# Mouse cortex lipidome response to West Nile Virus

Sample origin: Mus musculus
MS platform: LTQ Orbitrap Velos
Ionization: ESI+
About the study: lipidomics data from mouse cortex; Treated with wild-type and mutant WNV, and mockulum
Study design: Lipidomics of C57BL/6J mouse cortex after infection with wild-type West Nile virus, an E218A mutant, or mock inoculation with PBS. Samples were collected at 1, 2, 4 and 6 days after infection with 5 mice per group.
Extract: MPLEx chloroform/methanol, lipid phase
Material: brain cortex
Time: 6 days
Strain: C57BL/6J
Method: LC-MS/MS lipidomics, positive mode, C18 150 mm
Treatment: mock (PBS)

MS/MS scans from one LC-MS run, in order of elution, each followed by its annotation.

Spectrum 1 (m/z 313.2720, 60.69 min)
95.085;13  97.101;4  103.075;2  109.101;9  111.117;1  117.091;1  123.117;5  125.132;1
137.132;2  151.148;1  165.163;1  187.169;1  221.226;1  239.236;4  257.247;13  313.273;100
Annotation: Ion formula C19H37O3+; adduct and structure open. Class: Glycerolipids.
Peak formulas, by exact mass: 313.273: C19H37O3+ precursor | 257.247: C16H33O2+ (loss of C3H4O) | 239.236: C16H31O+ (loss of C3H6O2) | 221.226: C16H29+ (loss of C3H8O3) | 187.169: C11H23O2+ (loss of C8H14O) | 165.163: C12H21+ (loss of C7H16O3) | 151.148: C11H19+ (loss of C8H18O3) | 137.132: C10H17+ (loss of C9H20O3) | 125.132: C9H17+ (loss of C10H20O3) | 123.117: C9H15+ (loss of C10H22O3) | 117.091: C6H13O2+ (loss of C13H24O) | 111.117: C8H15+ | 109.101: C8H13+ | 103.075: C5H11O2+ | 97.101: C7H13+ | 95.085: C7H11+

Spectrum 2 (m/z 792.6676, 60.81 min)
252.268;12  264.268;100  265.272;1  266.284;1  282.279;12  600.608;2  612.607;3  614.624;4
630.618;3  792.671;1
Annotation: C48H90NO7+; most likely C48H91NO8 as [M+H-H2O]+. No structure assigned. Class: Sphingolipids.
Peak formulas, by exact mass: 792.671: C48H90NO7+ precursor | 614.624: C42H80NO+ (loss of C6H10O6) | 282.279: C18H36NO+ | 264.268: C18H34N+ | 252.268: C17H34N+

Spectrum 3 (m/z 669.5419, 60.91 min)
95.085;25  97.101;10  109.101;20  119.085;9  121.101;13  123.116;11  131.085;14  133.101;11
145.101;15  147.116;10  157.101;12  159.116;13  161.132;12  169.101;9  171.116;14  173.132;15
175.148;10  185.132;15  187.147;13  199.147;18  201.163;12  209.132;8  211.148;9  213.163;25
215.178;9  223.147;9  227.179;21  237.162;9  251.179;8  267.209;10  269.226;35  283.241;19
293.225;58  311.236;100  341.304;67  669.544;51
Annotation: [M+H]+ of DG 18:0_22:6, C43H72O5; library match, given at the level the spectrum supports. Compound class: diacylglycerol.
Peak formulas, by exact mass: 669.544: C43H73O5+ precursor | 341.304: C21H41O3+ | 311.236: C22H31O+ | 293.225: C22H29+ | 283.241: C21H31+ | 269.226: C20H29+ | 267.209: C20H27+ | 251.179: C19H23+ | 237.162: C18H21+ | 227.179: C17H23+ | 223.147: C17H19+ | 213.163: C16H21+ | 211.148: C16H19+ | 209.132: C16H17+ | 201.163: C15H21+ | 199.147: C15H19+ | 187.147: C14H19+ | 185.132: C14H17+ | 175.148: C13H19+ | 173.132: C13H17+ | 171.116: C13H15+ | 161.132: C12H17+ | 159.116: C12H15+ | 157.101: C12H13+ | 147.116: C11H15+ | 145.101: C11H13+ | 133.101: C10H13+ | 131.085: C10H11+ | 123.116: C9H15+ | 121.101: C9H13+ | 119.085: C9H11+ | 109.101: C8H13+ | 97.101: C7H13+ | 95.085: C7H11+

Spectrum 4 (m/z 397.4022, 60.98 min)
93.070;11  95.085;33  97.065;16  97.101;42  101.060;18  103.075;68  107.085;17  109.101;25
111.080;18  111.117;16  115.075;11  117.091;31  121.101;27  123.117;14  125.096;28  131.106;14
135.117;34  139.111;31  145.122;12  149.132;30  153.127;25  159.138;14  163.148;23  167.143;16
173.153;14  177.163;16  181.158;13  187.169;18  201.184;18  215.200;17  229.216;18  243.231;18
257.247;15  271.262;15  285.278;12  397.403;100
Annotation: Best ion formula, uncertain: C26H53O2+. Class: Fatty Acyls.
Peak formulas, by exact mass: 397.403: C26H53O2+ precursor | 285.278: C18H37O2+ (loss of C8H16) | 271.262: C17H35O2+ (loss of C9H18) | 257.247: C16H33O2+ (loss of C10H20) | 243.231: C15H31O2+ (loss of C11H22) | 229.216: C14H29O2+ (loss of C12H24) | 215.200: C13H27O2+ (loss of C13H26) | 201.184: C12H25O2+ (loss of C14H28) | 187.169: C11H23O2+ | 181.158: C12H21O+ | 177.163: C13H21+ | 173.153: C10H21O2+ | 167.143: C11H19O+ | 163.148: C12H19+ | 159.138: C9H19O2+ | 153.127: C10H17O+ | 149.132: C11H17+ | 145.122: C8H17O2+ | 139.111: C9H15O+ | 135.117: C10H15+ | 131.106: C7H15O2+ | 125.096: C8H13O+ | 123.117: C9H15+ | 121.101: C9H13+ | 117.091: C6H13O2+ | 115.075: C6H11O2+ | 111.117: C8H15+ | 111.080: C7H11O+ | 109.101: C8H13+ | 107.085: C8H11+ | 103.075: C5H11O2+ | 101.060: C5H9O2+ | 97.101: C7H13+ | 97.065: C6H9O+ | 95.085: C7H11+ | 93.070: C7H9+

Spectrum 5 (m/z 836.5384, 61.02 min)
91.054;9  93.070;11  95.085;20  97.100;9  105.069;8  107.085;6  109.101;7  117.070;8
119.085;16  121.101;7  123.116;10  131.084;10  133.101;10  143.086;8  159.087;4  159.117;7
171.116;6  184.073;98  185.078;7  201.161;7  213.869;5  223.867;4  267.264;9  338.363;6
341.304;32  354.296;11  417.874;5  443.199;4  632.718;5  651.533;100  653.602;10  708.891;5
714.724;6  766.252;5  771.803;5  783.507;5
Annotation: [M+H]+ of PS 40:6, C46H78NO10P (rule-based lipid annotation).
Peak formulas, by exact mass: 341.304: C21H41O3+ | 171.116: C13H15+ | 159.117: C12H15+ | 143.086: C11H11+ | 133.101: C10H13+ | 123.116: C9H15+ | 121.101: C9H13+ | 119.085: C9H11+ | 117.070: C9H9+ | 109.101: C8H13+ | 107.085: C8H11+ | 105.069: C8H9+ | 97.100: C7H13+ | 95.085: C7H11+ | 93.070: C7H9+ | 91.054: C7H7+

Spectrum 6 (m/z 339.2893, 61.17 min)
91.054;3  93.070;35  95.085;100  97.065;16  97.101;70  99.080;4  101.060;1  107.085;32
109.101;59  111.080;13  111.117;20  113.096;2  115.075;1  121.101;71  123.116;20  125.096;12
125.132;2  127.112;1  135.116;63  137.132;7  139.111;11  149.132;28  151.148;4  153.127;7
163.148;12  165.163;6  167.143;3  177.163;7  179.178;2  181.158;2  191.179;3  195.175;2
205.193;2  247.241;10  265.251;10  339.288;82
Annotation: Ion formula C21H39O3+; adduct and structure open.
Peak formulas, by exact mass: 339.288: C21H39O3+ precursor | 265.251: C18H33O+ (loss of C3H6O2) | 247.241: C18H31+ (loss of C3H8O3) | 177.163: C13H21+ (loss of C8H18O3) | 165.163: C12H21+ (loss of C9H18O3) | 163.148: C12H19+ (loss of C9H20O3) | 153.127: C10H17O+ (loss of C11H22O2) | 151.148: C11H19+ (loss of C10H20O3) | 149.132: C11H17+ (loss of C10H22O3) | 139.111: C9H15O+ | 137.132: C10H17+ | 135.116: C10H15+ | 125.096: C8H13O+ | 123.116: C9H15+ | 121.101: C9H13+ | 111.117: C8H15+ | 111.080: C7H11O+ | 109.101: C8H13+ | 107.085: C8H11+ | 97.101: C7H13+ | 97.065: C6H9O+ | 95.085: C7H11+ | 93.070: C7H9+

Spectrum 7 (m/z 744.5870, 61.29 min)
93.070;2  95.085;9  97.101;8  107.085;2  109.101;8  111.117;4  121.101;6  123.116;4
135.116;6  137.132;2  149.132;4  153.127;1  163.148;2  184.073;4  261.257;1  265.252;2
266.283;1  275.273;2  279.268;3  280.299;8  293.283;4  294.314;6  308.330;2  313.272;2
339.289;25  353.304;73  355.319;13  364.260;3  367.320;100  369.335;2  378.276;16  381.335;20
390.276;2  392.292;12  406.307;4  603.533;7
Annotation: C42H83NO7P+; most likely C42H82NO7P as [M+H]+. No structure assigned. Class: Glycerophospholipids.
Peak formulas, by exact mass: 603.533: C39H71O4+ (loss of C3H12NO3P) | 406.307: C21H45NO4P+ | 392.292: C20H43NO4P+ | 381.335: C24H45O3+ | 378.276: C19H41NO4P+ | 367.320: C23H43O3+ | 355.319: C22H43O3+ | 353.304: C22H41O3+ | 339.289: C21H39O3+ | 294.314: C20H40N+ | 280.299: C19H38N+ | 149.132: C11H17+ | 135.116: C10H15+ | 123.116: C9H15+ | 121.101: C9H13+ | 109.101: C8H13+ | 97.101: C7H13+ | 95.085: C7H11+

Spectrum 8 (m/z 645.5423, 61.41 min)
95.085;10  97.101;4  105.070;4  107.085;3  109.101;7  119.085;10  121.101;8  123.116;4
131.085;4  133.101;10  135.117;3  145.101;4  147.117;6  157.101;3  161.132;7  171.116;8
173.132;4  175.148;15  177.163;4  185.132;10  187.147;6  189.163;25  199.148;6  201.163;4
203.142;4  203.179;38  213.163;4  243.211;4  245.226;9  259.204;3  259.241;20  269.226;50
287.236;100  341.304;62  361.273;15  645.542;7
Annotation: C41H73O5+; most likely C41H72O5 as [M+H]+. No structure assigned. Class: Glycerolipids.
Peak formulas, by exact mass: 645.542: C41H73O5+ precursor | 361.273: C23H37O3+ | 341.304: C21H41O3+ | 287.236: C20H31O+ | 269.226: C20H29+ | 259.241: C19H31+ | 245.226: C18H29+ | 203.179: C15H23+ | 199.148: C15H19+ | 189.163: C14H21+ | 187.147: C14H19+ | 185.132: C14H17+ | 175.148: C13H19+ | 173.132: C13H17+ | 171.116: C13H15+ | 161.132: C12H17+ | 147.117: C11H15+ | 145.101: C11H13+ | 133.101: C10H13+ | 131.085: C10H11+ | 121.101: C9H13+ | 119.085: C9H11+ | 109.101: C8H13+ | 95.085: C7H11+

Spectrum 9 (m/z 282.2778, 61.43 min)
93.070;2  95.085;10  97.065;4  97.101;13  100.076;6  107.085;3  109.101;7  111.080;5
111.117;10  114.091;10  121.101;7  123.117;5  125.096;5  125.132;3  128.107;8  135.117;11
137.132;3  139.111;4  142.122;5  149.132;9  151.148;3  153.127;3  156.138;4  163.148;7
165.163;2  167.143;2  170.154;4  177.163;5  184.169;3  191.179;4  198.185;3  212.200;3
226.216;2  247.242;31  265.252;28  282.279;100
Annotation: Ion formula C18H36NO+; adduct and structure open. Class: Fatty Acyls.
Peak formulas, by exact mass: 282.279: C18H36NO+ precursor | 265.252: C18H33O+ (loss of NH3) | 247.242: C18H31+ (loss of H2O + NH3) | 226.216: C14H28NO+ (loss of C4H8) | 212.200: C13H26NO+ (loss of C5H10) | 198.185: C12H24NO+ (loss of C6H12) | 184.169: C11H22NO+ (loss of C7H14) | 170.154: C10H20NO+ (loss of C8H16) | 167.143: C11H19O+ (loss of C7H17N) | 165.163: C12H21+ (loss of C6H15NO) | 156.138: C9H18NO+ (loss of C9H18) | 153.127: C10H17O+ (loss of C8H19N) | 151.148: C11H19+ (loss of C7H17NO) | 149.132: C11H17+ (loss of C7H19NO) | 142.122: C8H16NO+ (loss of C10H20) | 139.111: C9H15O+ (loss of C9H21N) | 137.132: C10H17+ (loss of C8H19NO) | 135.117: C10H15+ (loss of C8H21NO) | 128.107: C7H14NO+ (loss of C11H22) | 125.132: C9H17+ (loss of C9H19NO) | 125.096: C8H13O+ (loss of C10H23N) | 123.117: C9H15+ (loss of C9H21NO) | 121.101: C9H13+ (loss of C9H23NO) | 114.091: C6H12NO+ (loss of C12H24) | 111.117: C8H15+ (loss of C10H21NO) | 111.080: C7H11O+ (loss of C11H25N) | 109.101: C8H13+ (loss of C10H23NO) | 107.085: C8H11+ (loss of C10H25NO) | 100.076: C5H10NO+ (loss of C13H26) | 97.101: C7H13+ (loss of C11H23NO) | 97.065: C6H9O+ (loss of C12H27N) | 95.085: C7H11+ (loss of C11H25NO) | 93.070: C7H9+ (loss of C11H27NO)

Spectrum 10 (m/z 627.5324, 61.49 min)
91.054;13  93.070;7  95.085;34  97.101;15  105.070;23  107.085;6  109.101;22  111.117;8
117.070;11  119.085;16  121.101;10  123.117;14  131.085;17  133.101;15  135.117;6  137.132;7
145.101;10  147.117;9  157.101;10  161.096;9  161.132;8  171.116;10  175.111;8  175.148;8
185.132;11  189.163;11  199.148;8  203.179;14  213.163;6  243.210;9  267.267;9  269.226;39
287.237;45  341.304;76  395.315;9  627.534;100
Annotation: C41H71O4+; most likely C41H72O5 as [M+H-H2O]+. No structure assigned. Class: Glycerolipids.
Peak formulas, by exact mass: 627.534: C41H71O4+ precursor | 395.315: C24H43O4+ | 341.304: C21H41O3+ | 287.237: C20H31O+ | 269.226: C20H29+ | 267.267: C18H35O+ | 243.210: C18H27+ | 213.163: C16H21+ | 203.179: C15H23+ | 199.148: C15H19+ | 189.163: C14H21+ | 185.132: C14H17+ | 175.148: C13H19+ | 175.111: C12H15O+ | 171.116: C13H15+ | 161.132: C12H17+ | 161.096: C11H13O+ | 157.101: C12H13+ | 147.117: C11H15+ | 145.101: C11H13+ | 137.132: C10H17+ | 135.117: C10H15+ | 133.101: C10H13+ | 131.085: C10H11+ | 123.117: C9H15+ | 121.101: C9H13+ | 119.085: C9H11+ | 117.070: C9H9+ | 111.117: C8H15+ | 109.101: C8H13+ | 107.085: C8H11+ | 105.070: C8H9+ | 97.101: C7H13+ | 95.085: C7H11+ | 93.070: C7H9+ | 91.054: C7H7+

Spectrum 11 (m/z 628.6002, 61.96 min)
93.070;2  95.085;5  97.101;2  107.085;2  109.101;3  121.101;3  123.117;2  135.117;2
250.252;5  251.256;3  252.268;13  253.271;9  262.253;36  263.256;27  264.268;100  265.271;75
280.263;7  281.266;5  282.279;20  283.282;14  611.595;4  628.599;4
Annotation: Fragments are those of a ceramide. Mass fits Cer 42:3;O2, C42H79NO3, as [M+H-H2O]+.
Peak formulas, by exact mass: 628.599: C42H78NO2+ precursor | 282.279: C18H36NO+ | 280.263: C18H34NO+ | 264.268: C18H34N+ | 262.253: C18H32N+ | 252.268: C17H34N+ | 250.252: C17H32N+ | 95.085: C7H11+

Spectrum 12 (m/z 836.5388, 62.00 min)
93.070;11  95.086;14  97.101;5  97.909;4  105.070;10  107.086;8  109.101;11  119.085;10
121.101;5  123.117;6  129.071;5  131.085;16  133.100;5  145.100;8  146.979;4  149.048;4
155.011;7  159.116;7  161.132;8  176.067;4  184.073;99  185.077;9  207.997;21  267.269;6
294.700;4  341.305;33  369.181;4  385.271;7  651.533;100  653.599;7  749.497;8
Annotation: Lipid PS 40:6 (C46H78NO10P, [M+H]+); chains and positions are not fixed.
Peak formulas, by exact mass: 341.305: C21H41O3+ | 184.073: C5H15NO4P+ | 161.132: C12H17+ | 159.116: C12H15+ | 155.011: C3H8O5P+ | 145.100: C11H13+ | 131.085: C10H11+ | 129.071: C10H9+ | 123.117: C9H15+ | 121.101: C9H13+ | 119.085: C9H11+ | 109.101: C8H13+ | 107.086: C8H11+ | 105.070: C8H9+ | 97.101: C7H13+ | 95.086: C7H11+ | 93.070: C7H9+

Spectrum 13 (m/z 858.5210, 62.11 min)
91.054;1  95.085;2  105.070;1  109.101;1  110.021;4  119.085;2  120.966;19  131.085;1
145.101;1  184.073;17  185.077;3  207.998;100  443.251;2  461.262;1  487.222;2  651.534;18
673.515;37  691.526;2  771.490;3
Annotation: C46H78NNaO10P+; most likely C46H78NO10P as [M+Na]+. No structure assigned. Class: Glycerophospholipids.
Peak formulas, by exact mass: 207.998: C3H8NNaO6P+ | 110.021: C3H5NNaO2+

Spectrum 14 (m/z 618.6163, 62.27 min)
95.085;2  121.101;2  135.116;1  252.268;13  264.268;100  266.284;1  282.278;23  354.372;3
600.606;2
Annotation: [M+H-H2O]+ of Cer 18:1;O2/23:0, C41H81NO3 (rule-based lipid annotation). Double-bond positions are not determined.
Peak formulas, by exact mass: 282.278: C18H36NO+ | 264.268: C18H34N+ | 252.268: C17H34N+

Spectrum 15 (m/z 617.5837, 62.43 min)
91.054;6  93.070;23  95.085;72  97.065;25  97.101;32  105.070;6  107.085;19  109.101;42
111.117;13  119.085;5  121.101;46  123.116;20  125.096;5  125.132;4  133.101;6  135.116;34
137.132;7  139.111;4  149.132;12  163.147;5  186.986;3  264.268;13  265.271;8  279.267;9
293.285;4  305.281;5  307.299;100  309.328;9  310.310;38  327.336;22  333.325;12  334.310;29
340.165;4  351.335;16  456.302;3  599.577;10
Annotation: Best formula C41H76O3 as [M+H]+; not identified further.
Peak formulas, by exact mass: 599.577: C41H75O2+ (loss of H2O) | 307.299: C21H39O+ | 279.267: C19H35O+ | 163.147: C12H19+ | 149.132: C11H17+ | 137.132: C10H17+ | 135.116: C10H15+ | 133.101: C10H13+ | 125.096: C8H13O+ | 123.116: C9H15+ | 121.101: C9H13+ | 119.085: C9H11+ | 111.117: C8H15+ | 109.101: C8H13+ | 107.085: C8H11+ | 105.070: C8H9+ | 97.101: C7H13+ | 97.065: C6H9O+ | 95.085: C7H11+ | 93.070: C7H9+ | 91.054: C7H7+

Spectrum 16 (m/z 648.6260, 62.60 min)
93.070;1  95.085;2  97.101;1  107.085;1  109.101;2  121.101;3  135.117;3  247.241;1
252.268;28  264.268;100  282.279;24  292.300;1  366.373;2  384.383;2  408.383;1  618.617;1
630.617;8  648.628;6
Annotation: ceramide; Cer 18:1;O2/24:1; C42H81NO3; [M+H]+.
Peak formulas, by exact mass: 648.628: C42H82NO3+ precursor | 630.617: C42H80NO2+ (loss of H2O) | 282.279: C18H36NO+ | 264.268: C18H34N+ | 252.268: C17H34N+

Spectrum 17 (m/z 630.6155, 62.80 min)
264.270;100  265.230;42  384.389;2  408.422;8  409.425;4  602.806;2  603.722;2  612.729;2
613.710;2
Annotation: Cer 18:1;O2/24:1, C42H81NO3, [M+H-H2O]+; ceramide by its class-specific fragments.

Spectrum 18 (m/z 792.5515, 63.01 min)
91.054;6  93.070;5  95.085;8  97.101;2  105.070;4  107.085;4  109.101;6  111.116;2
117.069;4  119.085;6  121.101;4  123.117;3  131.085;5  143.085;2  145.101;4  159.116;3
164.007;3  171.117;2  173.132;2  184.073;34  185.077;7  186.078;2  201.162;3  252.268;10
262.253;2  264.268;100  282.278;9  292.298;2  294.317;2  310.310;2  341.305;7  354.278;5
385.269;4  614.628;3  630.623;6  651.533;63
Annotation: Ion formula C45H79NO8P+; adduct and structure open. Class: Glycerophospholipids.
Peak formulas, by exact mass: 651.533: C43H71O4+ (loss of C2H8NO4P) | 341.305: C21H41O3+ | 282.278: C18H36NO+ | 264.268: C18H34N+ | 252.268: C17H34N+ | 184.073: C5H15NO4P+ | 131.085: C10H11+ | 121.101: C9H13+ | 119.085: C9H11+ | 109.101: C8H13+ | 105.070: C8H9+ | 95.085: C7H11+ | 93.070: C7H9+ | 91.054: C7H7+
